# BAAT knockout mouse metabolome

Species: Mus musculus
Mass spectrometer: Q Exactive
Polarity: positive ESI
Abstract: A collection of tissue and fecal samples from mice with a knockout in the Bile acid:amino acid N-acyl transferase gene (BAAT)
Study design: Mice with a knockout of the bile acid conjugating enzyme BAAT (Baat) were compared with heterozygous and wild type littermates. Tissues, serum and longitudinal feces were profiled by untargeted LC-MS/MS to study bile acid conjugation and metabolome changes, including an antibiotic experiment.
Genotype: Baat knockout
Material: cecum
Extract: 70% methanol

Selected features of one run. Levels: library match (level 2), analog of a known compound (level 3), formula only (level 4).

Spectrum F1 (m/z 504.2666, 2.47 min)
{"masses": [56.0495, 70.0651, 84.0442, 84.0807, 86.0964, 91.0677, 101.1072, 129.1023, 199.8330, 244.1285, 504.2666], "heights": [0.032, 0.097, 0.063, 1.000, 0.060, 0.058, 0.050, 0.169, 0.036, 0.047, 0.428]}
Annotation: The ion is C21H38N5O9+. Likely class: Polypeptides. Confidence 0.98.
Assigned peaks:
- m/z 70.0651 C4H8N+
- m/z 84.0442 C4H6NO+
- m/z 84.0807 C5H10N+
- m/z 86.0964 C5H12N+
- m/z 101.1072 C5H13N2+
- m/z 129.1023 C6H13N2O+
- m/z 244.1285 C10H18N3O4+
- m/z 504.2666 precursor

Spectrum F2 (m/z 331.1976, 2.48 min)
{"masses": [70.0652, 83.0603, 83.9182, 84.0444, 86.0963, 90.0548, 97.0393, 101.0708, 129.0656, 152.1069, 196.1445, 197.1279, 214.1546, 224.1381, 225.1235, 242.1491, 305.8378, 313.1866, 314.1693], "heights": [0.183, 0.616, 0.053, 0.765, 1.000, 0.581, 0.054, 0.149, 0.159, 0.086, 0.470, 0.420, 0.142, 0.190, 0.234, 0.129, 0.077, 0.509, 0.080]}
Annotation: C14H27N4O5+; most likely C14H26N4O5 as [M+H]+. No structure assigned. Confidence 0.99.
Assigned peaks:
- m/z 70.0652 C4H8N+
- m/z 83.0603 C4H7N2+
- m/z 84.0444 C4H6NO+
- m/z 86.0963 C5H12N+
- m/z 90.0548 C3H8NO2+
- m/z 97.0393 C4H5N2O+
- m/z 101.0708 C4H9N2O+
- m/z 129.0656 C5H9N2O2+
- m/z 152.1069 C9H14NO+
- m/z 196.1445 C10H18N3O+
- m/z 197.1279 C10H17N2O2+
- m/z 214.1546 C10H20N3O2+
- m/z 225.1235 C11H17N2O3+
- m/z 242.1491 C11H20N3O3+ loss of C3H7NO2
- m/z 313.1866 C14H25N4O4+ loss of H2O
Ranked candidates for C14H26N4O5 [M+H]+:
- Gln-Leu-Ala, CC(C)CC(NC(=O)C(N)CCC(N)=O)C(=O)NC(C)C(=O)O 0.16
- Gln-Ile-Ala, CCC(C)C(NC(=O)C(N)CCC(N)=O)C(=O)NC(C)C(=O)O 0.06
- not listed 0.78

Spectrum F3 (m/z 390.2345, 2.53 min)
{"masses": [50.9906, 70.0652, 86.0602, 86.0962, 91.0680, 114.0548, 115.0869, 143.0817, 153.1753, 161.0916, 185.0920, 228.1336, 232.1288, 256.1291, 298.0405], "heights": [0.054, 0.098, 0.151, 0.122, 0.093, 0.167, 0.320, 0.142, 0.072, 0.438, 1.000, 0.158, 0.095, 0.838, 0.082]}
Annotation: C16H32N5O6+; most likely C16H28N4O6 as [M+NH4]+. No structure assigned. Likely class: Carboxylic acids and derivatives. Confidence 0.90.
Assigned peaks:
- m/z 70.0652 C4H8N+
- m/z 86.0602 C4H8NO+
- m/z 86.0962 C5H12N+
- m/z 114.0548 C5H8NO2+
- m/z 115.0869 C5H11N2O+
- m/z 143.0817 C6H11N2O2+
- m/z 161.0916 C6H13N2O3+
- m/z 185.0920 C8H13N2O3+
- m/z 228.1336 C10H18N3O3+
- m/z 232.1288 C9H18N3O4+
- m/z 256.1291 C11H18N3O4+
Ranked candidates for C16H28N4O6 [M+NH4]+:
- CC(=O)NC(C)C(=O)NC(C)C(=O)NC(C)C(=O)NC(C(=O)O)C(C)C (in silico) 0.13
- not listed 0.87

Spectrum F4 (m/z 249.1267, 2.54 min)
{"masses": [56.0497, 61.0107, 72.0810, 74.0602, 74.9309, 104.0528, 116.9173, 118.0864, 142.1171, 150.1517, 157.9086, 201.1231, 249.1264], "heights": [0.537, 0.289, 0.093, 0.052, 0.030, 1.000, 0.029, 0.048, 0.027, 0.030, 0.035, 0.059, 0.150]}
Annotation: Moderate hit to met-val, CSCCC(N)C(=O)NC(C(=O)O)C(C)C; C10H20N2O3S as [M+H]+. The formula is firmer than the structure. Class: Carboxylic acids and derivatives.
Assigned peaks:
- m/z 56.0497 C3H6N+
- m/z 61.0107 C2H5S+
- m/z 72.0810 C4H10N+
- m/z 74.0602 C3H8NO+
- m/z 104.0528 C4H10NS+
- m/z 118.0864 C5H12NO2+
- m/z 201.1231 C9H17N2O3+ loss of CH4S
- m/z 249.1264 precursor

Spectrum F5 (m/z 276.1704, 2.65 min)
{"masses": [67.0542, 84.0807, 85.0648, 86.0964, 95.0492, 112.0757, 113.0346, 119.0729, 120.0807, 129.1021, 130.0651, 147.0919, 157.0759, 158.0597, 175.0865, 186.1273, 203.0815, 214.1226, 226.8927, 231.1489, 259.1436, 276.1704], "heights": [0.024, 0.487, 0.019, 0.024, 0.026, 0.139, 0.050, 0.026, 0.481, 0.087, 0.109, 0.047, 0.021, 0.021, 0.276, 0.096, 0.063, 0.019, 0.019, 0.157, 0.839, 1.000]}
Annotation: C15H22N3O2+; most likely C15H21N3O2 as [M+H]+. No structure assigned. Likely class: Carboxylic acids and derivatives. Confidence 0.77.
Assigned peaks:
- m/z 84.0807 C5H10N+
- m/z 112.0757 C6H10NO+
- m/z 113.0346 C4H5N2O2+
- m/z 120.0807 C8H10N+
- m/z 129.1021 C6H13N2O+
- m/z 130.0651 C9H8N+
- m/z 147.0919 C9H11N2+
- m/z 175.0865 C10H11N2O+
- m/z 186.1273 C13H16N+ loss of C2H6N2O2
- m/z 203.0815 C11H11N2O2+ loss of C4H11N
- m/z 231.1489 C14H19N2O+ loss of CH3NO
- m/z 259.1436 C15H19N2O2+ loss of NH3
- m/z 276.1704 precursor
Ranked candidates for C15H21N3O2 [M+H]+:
- 3-(4-aminobutyl)-6-benzylpiperazine-2,5-dione, NCCCCC1NC(=O)C(Cc2ccccc2)NC1=O 0.37
- not listed 0.63

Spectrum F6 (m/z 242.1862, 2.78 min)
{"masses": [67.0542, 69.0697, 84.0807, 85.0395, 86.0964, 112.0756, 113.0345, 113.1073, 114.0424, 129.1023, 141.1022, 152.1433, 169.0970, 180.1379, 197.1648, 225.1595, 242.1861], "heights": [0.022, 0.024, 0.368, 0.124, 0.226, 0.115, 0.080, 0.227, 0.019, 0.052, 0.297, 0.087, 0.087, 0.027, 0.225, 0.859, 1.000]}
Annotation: C12H24N3O2+; most likely C12H23N3O2 as [M+H]+. No structure assigned. Confidence 0.74.
Assigned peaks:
- m/z 84.0807 C5H10N+
- m/z 85.0395 C3H5N2O+
- m/z 86.0964 C5H12N+
- m/z 112.0756 C6H10NO+
- m/z 113.0345 C4H5N2O2+
- m/z 113.1073 C6H13N2+
- m/z 129.1023 C6H13N2O+
- m/z 141.1022 C7H13N2O+
- m/z 152.1433 C10H18N+ loss of C2H6N2O2
- m/z 169.0970 C8H13N2O2+ loss of C4H11N
- m/z 197.1648 C11H21N2O+ loss of CH3NO
- m/z 225.1595 C12H21N2O2+ loss of NH3
- m/z 242.1861 precursor
Ranked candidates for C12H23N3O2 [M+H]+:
- 3-(4-aminobutyl)-6-(2-methylpropyl)piperazine-2,5-dione, CC(C)CC1NC(=O)C(CCCCN)NC1=O 0.40
- 3-(4-aminobutyl)-6-[(2S)-butan-2-yl]piperazine-2,5-dione, CCC(C)C1NC(=O)C(CCCCN)NC1=O (in silico) 0.10
- not listed 0.50

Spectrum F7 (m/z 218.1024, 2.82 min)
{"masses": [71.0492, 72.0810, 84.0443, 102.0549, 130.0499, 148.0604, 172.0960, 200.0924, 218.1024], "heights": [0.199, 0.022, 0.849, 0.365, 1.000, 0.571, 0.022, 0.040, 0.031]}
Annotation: C9H16NO5+; most likely C9H15NO5 as [M+H]+. No structure assigned. Likely class: Carboxylic acids and derivatives. Confidence 1.00.
Assigned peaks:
- m/z 71.0492 C4H7O+
- m/z 84.0443 C4H6NO+
- m/z 102.0549 C4H8NO2+
- m/z 130.0499 C5H8NO3+ loss of C4H8O2
- m/z 148.0604 C5H10NO4+ loss of C4H6O
- m/z 218.1024 precursor
Ranked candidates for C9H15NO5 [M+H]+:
- 2-(butanoylamino)pentanedioic acid, CCCC(=O)NC(CCC(=O)O)C(=O)O 0.44
- not listed 0.56

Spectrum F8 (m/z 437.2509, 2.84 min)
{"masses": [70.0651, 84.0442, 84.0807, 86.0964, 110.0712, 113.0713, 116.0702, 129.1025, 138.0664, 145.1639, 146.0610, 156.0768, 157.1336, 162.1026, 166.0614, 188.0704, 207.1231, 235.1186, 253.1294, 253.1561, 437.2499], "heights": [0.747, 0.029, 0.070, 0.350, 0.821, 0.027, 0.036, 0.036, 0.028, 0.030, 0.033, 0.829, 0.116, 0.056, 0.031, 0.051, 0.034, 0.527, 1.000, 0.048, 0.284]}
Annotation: C20H33N6O5+; most likely C20H32N6O5 as [M+H]+. No structure assigned. Likely class: Polypeptides. Confidence 1.00.
Assigned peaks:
- m/z 70.0651 C4H8N+
- m/z 84.0807 C5H10N+
- m/z 86.0964 C5H12N+
- m/z 110.0712 C5H8N3+
- m/z 156.0768 C6H10N3O2+
- m/z 157.1336 C8H17N2O+
- m/z 162.1026 C9H12N3+
- m/z 188.0704 C11H10NO2+
- m/z 235.1186 C11H15N4O2+
- m/z 253.1294 C11H17N4O3+
- m/z 437.2499 precursor
Ranked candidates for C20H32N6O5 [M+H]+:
- CCC(C)C(NC(=O)C(C)N)C(=O)N1CCCC1C(=O)NC(Cc1cnc[nH]1)C(=O)O (in silico) 0.08
- CC(C)CC(NC(=O)C(C)N)C(=O)N1CCCC1C(=O)NC(Cc1cnc[nH]1)C(=O)O (in silico) 0.07
- not listed 0.85

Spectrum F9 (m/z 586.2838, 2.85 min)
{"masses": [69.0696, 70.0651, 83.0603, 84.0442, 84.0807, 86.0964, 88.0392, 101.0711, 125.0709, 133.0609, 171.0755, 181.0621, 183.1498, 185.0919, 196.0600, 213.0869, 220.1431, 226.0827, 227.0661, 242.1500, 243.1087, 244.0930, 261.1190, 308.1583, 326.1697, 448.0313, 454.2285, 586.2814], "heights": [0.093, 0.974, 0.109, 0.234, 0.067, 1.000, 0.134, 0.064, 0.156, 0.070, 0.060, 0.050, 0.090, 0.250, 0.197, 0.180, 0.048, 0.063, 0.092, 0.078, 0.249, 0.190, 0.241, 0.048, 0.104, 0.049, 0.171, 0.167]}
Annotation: C24H40N7O10+; most likely C24H39N7O10 as [M+H]+. No structure assigned. Likely class: Polypeptides. Confidence 0.98.
Assigned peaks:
- m/z 69.0696 C5H9+
- m/z 70.0651 C4H8N+
- m/z 83.0603 C4H7N2+
- m/z 84.0442 C4H6NO+
- m/z 84.0807 C5H10N+
- m/z 86.0964 C5H12N+
- m/z 88.0392 C3H6NO2+
- m/z 101.0711 C4H9N2O+
- m/z 125.0709 C6H9N2O+
- m/z 133.0609 C4H9N2O3+
- m/z 171.0755 C7H11N2O3+
- m/z 183.1498 C10H19N2O+
- m/z 185.0919 C8H13N2O3+
- m/z 196.0600 C9H10NO4+
- m/z 213.0869 C9H13N2O4+
- m/z 227.0661 C9H11N2O5+
- m/z 242.1500 C11H20N3O3+
- m/z 243.1087 C9H15N4O4+
- m/z 261.1190 C9H17N4O5+
- m/z 454.2285 C20H32N5O7+
- m/z 586.2814 precursor
Ranked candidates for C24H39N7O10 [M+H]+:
- CCC(C)C(NC(=O)C1CCCN1C(=O)C(N)CC(=O)O)C(=O)NC(CCC(N)=O)C(=O)NC(CC(N)=O)C(=O)O (in silico) 0.17
- not listed 0.83

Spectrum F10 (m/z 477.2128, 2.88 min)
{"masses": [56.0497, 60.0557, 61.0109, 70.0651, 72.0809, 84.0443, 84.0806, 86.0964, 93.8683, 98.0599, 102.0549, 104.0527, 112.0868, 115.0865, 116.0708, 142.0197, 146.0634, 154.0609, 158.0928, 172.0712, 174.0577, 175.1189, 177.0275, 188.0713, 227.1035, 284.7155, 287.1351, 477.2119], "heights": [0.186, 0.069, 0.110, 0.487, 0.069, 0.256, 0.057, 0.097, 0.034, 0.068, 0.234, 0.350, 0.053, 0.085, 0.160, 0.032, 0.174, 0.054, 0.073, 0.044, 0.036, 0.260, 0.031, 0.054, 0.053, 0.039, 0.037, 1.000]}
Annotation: C18H33N6O7S+; most likely C18H32N6O7S as [M+H]+. No structure assigned. Likely class: Polypeptides. Confidence 0.97.
Assigned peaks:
- m/z 56.0497 C3H6N+
- m/z 61.0109 C2H5S+
- m/z 70.0651 C4H8N+
- m/z 72.0809 C4H10N+
- m/z 84.0443 C4H6NO+
- m/z 84.0806 C5H10N+
- m/z 86.0964 C5H12N+
- m/z 98.0599 C5H8NO+
- m/z 102.0549 C4H8NO2+
- m/z 104.0527 C4H10NS+
- m/z 112.0868 C5H10N3+
- m/z 115.0865 C5H11N2O+
- m/z 116.0708 C5H10NO2+
- m/z 146.0634 C6H12NOS+
- m/z 154.0609 C6H8N3O2+
- m/z 158.0928 C6H12N3O2+
- m/z 172.0712 C6H10N3O3+
- m/z 174.0577 C7H12NO2S+
- m/z 175.1189 C6H15N4O2+
- m/z 188.0713 C11H10NO2+
- m/z 227.1035 C11H11N6+
- m/z 287.1351 C11H19N4O5+
- m/z 477.2119 precursor
Ranked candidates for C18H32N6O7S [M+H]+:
- CSCCC(NC(C)=O)C(=O)NC(CCC(=O)O)C(=O)NC(CCCNC(=N)N)C(=O)O (in silico) 0.11
- not listed 0.89

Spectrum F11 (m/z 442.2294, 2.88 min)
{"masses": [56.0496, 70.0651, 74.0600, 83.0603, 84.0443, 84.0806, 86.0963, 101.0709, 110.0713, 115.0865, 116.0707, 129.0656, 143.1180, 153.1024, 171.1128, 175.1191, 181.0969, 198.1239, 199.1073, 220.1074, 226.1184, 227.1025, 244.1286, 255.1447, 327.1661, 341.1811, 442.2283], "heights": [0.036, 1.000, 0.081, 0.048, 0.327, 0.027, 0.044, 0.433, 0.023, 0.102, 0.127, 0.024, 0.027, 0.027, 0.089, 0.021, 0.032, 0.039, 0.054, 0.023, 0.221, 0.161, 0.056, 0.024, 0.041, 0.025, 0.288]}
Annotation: C19H32N5O7+; most likely C19H31N5O7 as [M+H]+. No structure assigned. Likely class: Polypeptides. Confidence 0.99.
Assigned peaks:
- m/z 70.0651 C4H8N+
- m/z 74.0600 C3H8NO+
- m/z 83.0603 C4H7N2+
- m/z 84.0443 C4H6NO+
- m/z 86.0963 C5H12N+
- m/z 101.0709 C4H9N2O+
- m/z 115.0865 C5H11N2O+
- m/z 116.0707 C5H10NO2+
- m/z 171.1128 C8H15N2O2+
- m/z 199.1073 C9H15N2O3+
- m/z 226.1184 C10H16N3O3+
- m/z 227.1025 C10H15N2O4+
- m/z 244.1286 C10H18N3O4+
- m/z 327.1661 C14H23N4O5+
- m/z 442.2283 precursor
Ranked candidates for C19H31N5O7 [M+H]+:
- CC(O)C(N)C(=O)N1CCCC1C(=O)NC(CCC(N)=O)C(=O)N1CCCC1C(=O)O (in silico) 0.20
- not listed 0.80

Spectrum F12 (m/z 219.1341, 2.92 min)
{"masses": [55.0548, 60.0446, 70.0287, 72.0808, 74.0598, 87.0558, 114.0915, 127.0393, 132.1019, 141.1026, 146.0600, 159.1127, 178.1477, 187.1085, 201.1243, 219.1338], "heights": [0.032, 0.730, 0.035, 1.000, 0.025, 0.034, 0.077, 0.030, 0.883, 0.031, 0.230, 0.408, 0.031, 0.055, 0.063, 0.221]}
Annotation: C9H19N2O4+; most likely C9H18N2O4 as [M+H]+. No structure assigned. Likely class: Carboxylic acids and derivatives. Confidence 1.00.
Assigned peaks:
- m/z 60.0446 C2H6NO+
- m/z 72.0808 C4H10N+
- m/z 114.0915 C6H12NO+
- m/z 132.1019 C6H14NO2+ loss of C3H5NO2
- m/z 159.1127 C7H15N2O2+ loss of C2H4O2
- m/z 187.1085 C8H15N2O3+ loss of CH4O
- m/z 219.1338 precursor
Ranked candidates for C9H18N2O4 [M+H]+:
- COC(=O)C(NC(=O)C(N)CO)C(C)C (in silico) 0.18
- not listed 0.82

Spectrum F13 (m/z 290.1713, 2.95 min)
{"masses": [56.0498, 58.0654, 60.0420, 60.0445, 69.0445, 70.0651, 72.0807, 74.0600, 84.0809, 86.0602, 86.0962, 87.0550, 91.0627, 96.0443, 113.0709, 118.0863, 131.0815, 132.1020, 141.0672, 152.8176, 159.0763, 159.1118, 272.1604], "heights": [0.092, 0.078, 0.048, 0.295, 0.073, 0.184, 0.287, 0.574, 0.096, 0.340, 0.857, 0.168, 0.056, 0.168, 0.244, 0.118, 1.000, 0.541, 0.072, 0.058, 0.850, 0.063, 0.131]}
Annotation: C12H24N3O5+; most likely C12H23N3O5 as [M+H]+. No structure assigned. Likely class: Carboxylic acids and derivatives. Confidence 0.99.
Assigned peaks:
- m/z 56.0498 C3H6N+
- m/z 58.0654 C3H8N+
- m/z 60.0445 C2H6NO+
- m/z 69.0445 C3H5N2+
- m/z 70.0651 C4H8N+
- m/z 72.0807 C4H10N+
- m/z 74.0600 C3H8NO+
- m/z 84.0809 C5H10N+
- m/z 86.0602 C4H8NO+
- m/z 86.0962 C5H12N+
- m/z 87.0550 C3H7N2O+
- m/z 96.0443 C5H6NO+
- m/z 113.0709 C5H9N2O+
- m/z 118.0863 C5H12NO2+
- m/z 131.0815 C5H11N2O2+
- m/z 132.1020 C6H14NO2+
- m/z 159.0763 C6H11N2O3+
- m/z 159.1118 C7H15N2O2+
- m/z 272.1604 C12H22N3O4+ loss of H2O
Ranked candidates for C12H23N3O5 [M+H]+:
- Gly-Thr-Leu, CC(C)CC(NC(=O)C(NC(=O)CN)C(C)O)C(=O)O 0.15
- Gly-Thr-Ile, CCC(C)C(NC(=O)C(NC(=O)CN)C(C)O)C(=O)O 0.03
- not listed 0.82

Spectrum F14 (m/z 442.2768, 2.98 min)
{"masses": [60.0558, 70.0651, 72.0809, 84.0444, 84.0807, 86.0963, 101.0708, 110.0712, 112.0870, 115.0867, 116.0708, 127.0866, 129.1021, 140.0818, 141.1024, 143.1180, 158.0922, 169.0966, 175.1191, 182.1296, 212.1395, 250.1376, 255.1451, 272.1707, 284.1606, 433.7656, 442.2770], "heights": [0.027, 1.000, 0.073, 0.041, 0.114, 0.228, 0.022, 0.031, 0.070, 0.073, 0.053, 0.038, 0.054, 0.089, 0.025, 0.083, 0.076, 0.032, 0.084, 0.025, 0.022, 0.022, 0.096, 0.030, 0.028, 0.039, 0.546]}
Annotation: C19H36N7O5+; most likely C19H35N7O5 as [M+H]+. No structure assigned. Likely class: Polypeptides. Confidence 0.99.
Assigned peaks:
- m/z 70.0651 C4H8N+
- m/z 72.0809 C4H10N+
- m/z 84.0444 C4H6NO+
- m/z 84.0807 C5H10N+
- m/z 86.0963 C5H12N+
- m/z 112.0870 C5H10N3+
- m/z 115.0867 C5H11N2O+
- m/z 116.0708 C5H10NO2+
- m/z 129.1021 C6H13N2O+
- m/z 140.0818 C6H10N3O+
- m/z 143.1180 C7H15N2O+
- m/z 158.0922 C6H12N3O2+
- m/z 175.1191 C6H15N4O2+
- m/z 255.1451 C11H19N4O3+
- m/z 442.2770 precursor

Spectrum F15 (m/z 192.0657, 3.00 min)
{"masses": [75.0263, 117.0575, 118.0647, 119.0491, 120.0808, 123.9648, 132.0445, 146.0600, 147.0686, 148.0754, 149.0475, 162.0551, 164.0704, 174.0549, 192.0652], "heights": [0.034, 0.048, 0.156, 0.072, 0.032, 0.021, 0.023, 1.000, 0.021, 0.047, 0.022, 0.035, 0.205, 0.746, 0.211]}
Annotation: C10H10NO3+; most likely C10H9NO3 as [M+H]+. No structure assigned. Confidence 0.70.
Assigned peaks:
- m/z 118.0647 C8H8N+ loss of C2H2O3
- m/z 119.0491 C8H7O+ loss of C2H3NO2
- m/z 146.0600 C9H8NO+ loss of CH2O2
- m/z 148.0754 C9H10NO+ loss of CO2
- m/z 164.0704 C9H10NO2+ loss of CO
- m/z 174.0549 C10H8NO2+ loss of H2O
- m/z 192.0652 precursor

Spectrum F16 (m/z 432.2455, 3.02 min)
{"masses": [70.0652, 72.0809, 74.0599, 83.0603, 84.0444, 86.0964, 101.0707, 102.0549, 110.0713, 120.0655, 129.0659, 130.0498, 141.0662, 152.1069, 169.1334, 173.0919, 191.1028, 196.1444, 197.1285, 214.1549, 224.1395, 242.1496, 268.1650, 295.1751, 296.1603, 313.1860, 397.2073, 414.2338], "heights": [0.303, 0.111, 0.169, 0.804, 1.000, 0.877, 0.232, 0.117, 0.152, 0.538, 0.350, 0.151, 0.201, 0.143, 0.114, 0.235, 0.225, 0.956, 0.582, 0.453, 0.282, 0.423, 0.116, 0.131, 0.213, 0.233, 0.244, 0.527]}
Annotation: C18H34N5O7+; most likely C18H33N5O7 as [M+H]+. No structure assigned. Confidence 0.98.
Assigned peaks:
- m/z 70.0652 C4H8N+
- m/z 72.0809 C4H10N+
- m/z 74.0599 C3H8NO+
- m/z 83.0603 C4H7N2+
- m/z 84.0444 C4H6NO+
- m/z 86.0964 C5H12N+
- m/z 101.0707 C4H9N2O+
- m/z 102.0549 C4H8NO2+
- m/z 110.0713 C5H8N3+
- m/z 120.0655 C4H10NO3+
- m/z 129.0659 C5H9N2O2+
- m/z 130.0498 C5H8NO3+
- m/z 141.0662 C6H9N2O2+
- m/z 152.1069 C9H14NO+
- m/z 169.1334 C9H17N2O+
- m/z 173.0919 C7H13N2O3+
- m/z 191.1028 C7H15N2O4+
- m/z 196.1444 C10H18N3O+
- m/z 197.1285 C10H17N2O2+
- m/z 214.1549 C10H20N3O2+
- m/z 224.1395 C11H18N3O2+
- m/z 242.1496 C11H20N3O3+
- m/z 268.1650 C13H22N3O3+
- m/z 296.1603 C14H22N3O4+
- m/z 313.1860 C14H25N4O4+
- m/z 397.2073 C18H29N4O6+ loss of H2O + NH3
- m/z 414.2338 C18H32N5O6+ loss of H2O
Ranked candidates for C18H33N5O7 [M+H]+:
- CC(C)CC(NC(=O)C(N)CCC(N)=O)C(=O)NC(C)C(=O)NC(C(=O)O)C(C)O (in silico) 0.13
- CCC(C)C(NC(=O)C(N)CCC(N)=O)C(=O)NC(C)C(=O)NC(C(=O)O)C(C)O (in silico) 0.04
- not listed 0.83

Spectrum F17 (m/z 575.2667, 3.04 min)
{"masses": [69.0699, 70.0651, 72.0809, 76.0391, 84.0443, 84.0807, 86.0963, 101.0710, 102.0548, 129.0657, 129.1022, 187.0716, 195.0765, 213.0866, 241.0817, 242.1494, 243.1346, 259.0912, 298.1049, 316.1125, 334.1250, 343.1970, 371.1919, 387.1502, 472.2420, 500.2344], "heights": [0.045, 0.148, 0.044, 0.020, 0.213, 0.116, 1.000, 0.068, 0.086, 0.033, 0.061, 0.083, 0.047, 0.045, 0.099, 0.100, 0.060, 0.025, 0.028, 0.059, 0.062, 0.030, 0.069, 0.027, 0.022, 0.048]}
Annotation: C23H39N6O11+; most likely C23H38N6O11 as [M+H]+. No structure assigned. Likely class: Polypeptides. Confidence 0.97.
Assigned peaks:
- m/z 69.0699 C5H9+
- m/z 70.0651 C4H8N+
- m/z 72.0809 C4H10N+
- m/z 84.0443 C4H6NO+
- m/z 84.0807 C5H10N+
- m/z 86.0963 C5H12N+
- m/z 101.0710 C4H9N2O+
- m/z 102.0548 C4H8NO2+
- m/z 129.1022 C6H13N2O+
- m/z 195.0765 C9H11N2O3+
- m/z 213.0866 C9H13N2O4+
- m/z 241.0817 C10H13N2O5+
- m/z 242.1494 C11H20N3O3+
- m/z 334.1250 C12H20N3O8+
- m/z 500.2344 C21H34N5O9+ loss of C2H5NO2

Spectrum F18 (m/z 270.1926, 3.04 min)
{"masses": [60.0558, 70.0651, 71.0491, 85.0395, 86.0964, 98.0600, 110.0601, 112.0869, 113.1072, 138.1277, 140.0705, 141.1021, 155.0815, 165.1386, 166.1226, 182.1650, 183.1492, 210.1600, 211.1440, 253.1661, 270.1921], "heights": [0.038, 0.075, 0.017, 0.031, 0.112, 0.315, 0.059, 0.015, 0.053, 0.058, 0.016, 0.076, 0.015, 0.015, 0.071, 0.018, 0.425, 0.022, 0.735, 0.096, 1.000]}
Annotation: C12H24N5O2+; most likely C12H23N5O2 as [M+H]+. No structure assigned. Likely class: Carboxylic acids and derivatives. Confidence 1.00.
Assigned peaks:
- m/z 70.0651 C4H8N+
- m/z 85.0395 C3H5N2O+
- m/z 86.0964 C5H12N+
- m/z 98.0600 C5H8NO+
- m/z 110.0601 C6H8NO+
- m/z 113.1072 C6H13N2+
- m/z 138.1277 C9H16N+
- m/z 141.1021 C7H13N2O+
- m/z 166.1226 C10H16NO+
- m/z 183.1492 C10H19N2O+ loss of C2H5N3O
- m/z 211.1440 C11H19N2O2+ loss of CH5N3
- m/z 253.1661 C12H21N4O2+ loss of NH3
- m/z 270.1921 precursor
Ranked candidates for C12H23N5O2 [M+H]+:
- cyclo(L-Leu-Arg), CC(C)CC1NC(=O)C(CCCNC(=N)N)NC1=O 0.44
- CCC(C)C1NC(=O)C(CCCNC(=N)N)NC1=O (in silico) 0.07
- not listed 0.49

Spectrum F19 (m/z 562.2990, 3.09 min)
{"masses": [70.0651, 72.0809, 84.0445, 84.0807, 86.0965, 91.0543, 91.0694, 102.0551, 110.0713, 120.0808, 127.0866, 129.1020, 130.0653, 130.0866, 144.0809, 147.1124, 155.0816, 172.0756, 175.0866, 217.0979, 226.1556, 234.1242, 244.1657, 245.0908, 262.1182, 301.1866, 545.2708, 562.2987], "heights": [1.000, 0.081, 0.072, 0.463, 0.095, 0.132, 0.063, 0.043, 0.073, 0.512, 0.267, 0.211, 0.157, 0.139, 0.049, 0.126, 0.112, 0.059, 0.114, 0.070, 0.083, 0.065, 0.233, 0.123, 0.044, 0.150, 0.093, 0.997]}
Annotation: C26H40N7O7+; most likely C26H39N7O7 as [M+H]+. No structure assigned. Likely class: Polypeptides. Confidence 0.92.
Assigned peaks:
- m/z 70.0651 C4H8N+
- m/z 72.0809 C4H10N+
- m/z 84.0445 C4H6NO+
- m/z 84.0807 C5H10N+
- m/z 86.0965 C5H12N+
- m/z 91.0543 C7H7+
- m/z 102.0551 C4H8NO2+
- m/z 110.0713 C5H8N3+
- m/z 120.0808 C8H10N+
- m/z 127.0866 C6H11N2O+
- m/z 129.1020 C6H13N2O+
- m/z 130.0653 C9H8N+
- m/z 130.0866 C6H12NO2+
- m/z 144.0809 C10H10N+
- m/z 147.1124 C6H15N2O2+
- m/z 155.0816 C7H11N2O2+
- m/z 172.0756 C11H10NO+
- m/z 175.0866 C10H11N2O+
- m/z 217.0979 C12H13N2O2+
- m/z 226.1556 C11H20N3O2+
- m/z 234.1242 C12H16N3O2+
- m/z 244.1657 C11H22N3O3+
- m/z 245.0908 C11H11N5O2+•
- m/z 262.1182 C13H16N3O3+
- m/z 301.1866 C13H25N4O4+
- m/z 545.2708 C26H37N6O7+ loss of NH3
- m/z 562.2987 precursor
Ranked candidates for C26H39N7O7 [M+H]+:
- NCCCCC(NC(=O)C1CCCN1C(=O)CNC(=O)C(Cc1ccccc1)NC(=O)C(N)CC(N)=O)C(=O)O (in silico) 0.23
- not listed 0.77

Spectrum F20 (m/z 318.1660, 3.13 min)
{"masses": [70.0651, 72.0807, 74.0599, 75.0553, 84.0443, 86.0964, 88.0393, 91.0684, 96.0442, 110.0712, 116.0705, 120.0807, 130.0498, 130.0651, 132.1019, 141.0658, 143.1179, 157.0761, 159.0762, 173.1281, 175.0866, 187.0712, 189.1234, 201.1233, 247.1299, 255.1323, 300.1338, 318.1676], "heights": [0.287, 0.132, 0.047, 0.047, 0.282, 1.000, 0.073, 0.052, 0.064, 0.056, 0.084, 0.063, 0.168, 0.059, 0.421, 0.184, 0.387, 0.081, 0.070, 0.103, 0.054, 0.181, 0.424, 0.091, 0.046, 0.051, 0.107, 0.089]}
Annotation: C13H24N3O6+; most likely C13H23N3O6 as [M+H]+. No structure assigned. Confidence 0.96.
Assigned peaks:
- m/z 70.0651 C4H8N+
- m/z 72.0807 C4H10N+
- m/z 74.0599 C3H8NO+
- m/z 75.0553 C2H7N2O+
- m/z 84.0443 C4H6NO+
- m/z 86.0964 C5H12N+
- m/z 88.0393 C3H6NO2+
- m/z 96.0442 C5H6NO+
- m/z 110.0712 C5H8N3+
- m/z 116.0705 C5H10NO2+
- m/z 120.0807 C8H10N+
- m/z 130.0498 C5H8NO3+
- m/z 130.0651 C9H8N+
- m/z 132.1019 C6H14NO2+
- m/z 141.0658 C6H9N2O2+
- m/z 143.1179 C7H15N2O+
- m/z 157.0761 C10H9N2+
- m/z 159.0762 C6H11N2O3+
- m/z 173.1281 C8H17N2O2+
- m/z 175.0866 C10H11N2O+
- m/z 187.0712 C7H11N2O4+
- m/z 189.1234 C8H17N2O3+
- m/z 201.1233 C9H17N2O3+
- m/z 318.1676 precursor

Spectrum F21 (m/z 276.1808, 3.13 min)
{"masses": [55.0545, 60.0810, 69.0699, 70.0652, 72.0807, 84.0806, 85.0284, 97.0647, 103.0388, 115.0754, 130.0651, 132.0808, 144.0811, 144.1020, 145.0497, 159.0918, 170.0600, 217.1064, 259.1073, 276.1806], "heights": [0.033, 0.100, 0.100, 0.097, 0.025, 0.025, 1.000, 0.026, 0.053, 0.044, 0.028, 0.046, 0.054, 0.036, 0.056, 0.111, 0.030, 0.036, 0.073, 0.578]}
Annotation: Lipid: CAR 6:0;O (C13H25NO5, [M+H]+). Only the carbons, unsaturation and extra oxygens of the chain are known.
Assigned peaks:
- m/z 60.0810 C3H10N+
- m/z 69.0699 C5H9+
- m/z 70.0652 C4H8N+
- m/z 85.0284 C4H5O2+
- m/z 103.0388 C4H7O3+
- m/z 115.0754 C6H11O2+
- m/z 132.0808 C9H10N+
- m/z 144.0811 C10H10N+
- m/z 145.0497 C6H9O4+
- m/z 276.1806 precursor

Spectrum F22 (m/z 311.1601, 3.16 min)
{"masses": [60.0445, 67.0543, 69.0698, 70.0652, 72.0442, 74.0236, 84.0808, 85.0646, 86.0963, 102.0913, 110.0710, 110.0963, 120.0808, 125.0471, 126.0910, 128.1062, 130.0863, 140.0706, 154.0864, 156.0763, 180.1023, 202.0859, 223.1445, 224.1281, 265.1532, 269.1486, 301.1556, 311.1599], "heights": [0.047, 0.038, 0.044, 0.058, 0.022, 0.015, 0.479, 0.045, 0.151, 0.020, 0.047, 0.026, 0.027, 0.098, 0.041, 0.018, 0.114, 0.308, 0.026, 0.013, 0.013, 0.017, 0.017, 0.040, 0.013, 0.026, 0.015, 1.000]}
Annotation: C15H23N2O5+; most likely C15H22N2O5 as [M+H]+. No structure assigned. Likely class: Carboxylic acids and derivatives. Confidence 0.97.
Assigned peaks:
- m/z 60.0445 C2H6NO+
- m/z 67.0543 C5H7+
- m/z 69.0698 C5H9+
- m/z 70.0652 C4H8N+
- m/z 72.0442 C3H6NO+
- m/z 84.0808 C5H10N+
- m/z 85.0646 C5H9O+
- m/z 86.0963 C5H12N+
- m/z 102.0913 C5H12NO+
- m/z 110.0963 C7H12N+
- m/z 120.0808 C8H10N+
- m/z 125.0471 C6H7NO2+•
- m/z 126.0910 C7H12NO+
- m/z 130.0863 C6H12NO2+
- m/z 140.0706 C7H10NO2+
- m/z 154.0864 C8H12NO2+
- m/z 224.1281 C12H18NO3+ loss of C3H5NO2
- m/z 269.1486 C13H21N2O4+ loss of C2H2O
- m/z 311.1599 precursor
Ranked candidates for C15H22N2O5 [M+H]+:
- COc1cn(CCCCC(NC(C)=O)C(=O)O)c(C)cc1=O (in silico) 0.07
- CCc1c(O)c(=O)ccn1CCCCC(NC(C)=O)C(=O)O (in silico) 0.03
- not listed 0.90
